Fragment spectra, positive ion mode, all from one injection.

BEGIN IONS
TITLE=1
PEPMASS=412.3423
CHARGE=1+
60.0812 16 C3H10N+
63.9623 1
67.0095 1
76.9708 1
85.0286 100 C4H5O2+
121.1010 2
131.0022 1
270.1740 1
331.7617 2
412.3434 43 precursor
END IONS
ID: Composition C24H46NO4+; not identified further. Likely class: Fatty Acyls. RT 6.4 min.

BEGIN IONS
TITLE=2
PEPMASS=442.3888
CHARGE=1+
50.9197 2
60.0812 4 C3H10N+
85.0285 100 C4H5O2+
89.0804 2
91.9302 5
214.2452 3
442.3890 37 precursor
END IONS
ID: Composition C26H52NO4+; not identified further. Likely class: Fatty Acyls. RT 7.4 min.

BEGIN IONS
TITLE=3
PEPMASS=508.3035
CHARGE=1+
55.0547 5 C4H7+
57.0703 3
60.0809 2
67.0547 5 C5H7+
69.0703 17 C5H9+
81.0702 11 C6H9+
83.0858 13 C6H11+
85.1011 2
86.0965 10 C5H12N+
95.0856 14 C7H11+
97.1015 12 C7H13+
104.1070 97 C5H14NO+
109.1012 6 C8H13+
113.0783 3
121.1015 9 C9H13+
125.0001 4 C2H6O4P+
135.1170 3
184.0733 9 C5H15NO4P+
308.2982 3
367.2389 4 C21H36O3P+
367.2850 100 C22H39O4+
368.2873 15
END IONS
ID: Composition C24H47NO8P+; not identified further. RT 6.6 min.

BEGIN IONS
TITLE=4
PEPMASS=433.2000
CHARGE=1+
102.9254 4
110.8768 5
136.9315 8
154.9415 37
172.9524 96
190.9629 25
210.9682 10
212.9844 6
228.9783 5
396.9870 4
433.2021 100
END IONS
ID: Unknown. RT 6.3 min.

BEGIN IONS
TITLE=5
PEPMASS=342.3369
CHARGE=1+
57.0704 4
62.0605 100 C2H8NO+
71.0859 3
85.1016 2
91.9291 8
95.0856 3
184.0739 3
295.8890 2
309.8993 2
324.3257 3
325.3102 12 C21H41O2+ (NH3 lost)
342.3371 13 precursor
END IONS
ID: Level 3: NAE 19:0 | C21H43NO2 | [M+H]+. RT 8.2 min.

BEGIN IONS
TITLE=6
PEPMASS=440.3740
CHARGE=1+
57.0703 2
59.0554 2
60.0812 12 C3H10N+
85.0286 100 C4H5O2+
95.0856 2
112.9997 2
116.9821 2
150.0854 2
155.8847 2
263.1660 2
371.9158 2
440.3738 33 precursor
END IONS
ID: Composition C26H50NO4+; not identified further. RT 6.9 min.

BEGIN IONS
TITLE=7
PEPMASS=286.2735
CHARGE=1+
57.0703 9 C4H9+
62.0605 100 C2H8NO+
71.0860 3 C5H11+
81.0699 2 C6H9+
139.8904 2
235.8954 3
238.9166 3
263.8901 3
269.2473 16 C17H33O2+ (NH3 lost)
286.2743 11 precursor
END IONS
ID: C17H35NO2, seen as [M+H]+. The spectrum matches Pentadecanoyl Ethanolamide, CCCCCCCCCCCCCCC(=O)NCCO (MSI level 2). Chain isomers are possible. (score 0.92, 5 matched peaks). RT 6.8 min.

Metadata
Organism or sample type: Mus musculus
Mass spectrometer: Q Exactive
Preparation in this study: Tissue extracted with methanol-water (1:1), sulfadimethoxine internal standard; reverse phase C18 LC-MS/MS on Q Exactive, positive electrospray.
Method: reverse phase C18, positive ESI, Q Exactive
Extract: methanol-water (1:1)
Study: ABX 3D Mouse Plates 1-16
Repository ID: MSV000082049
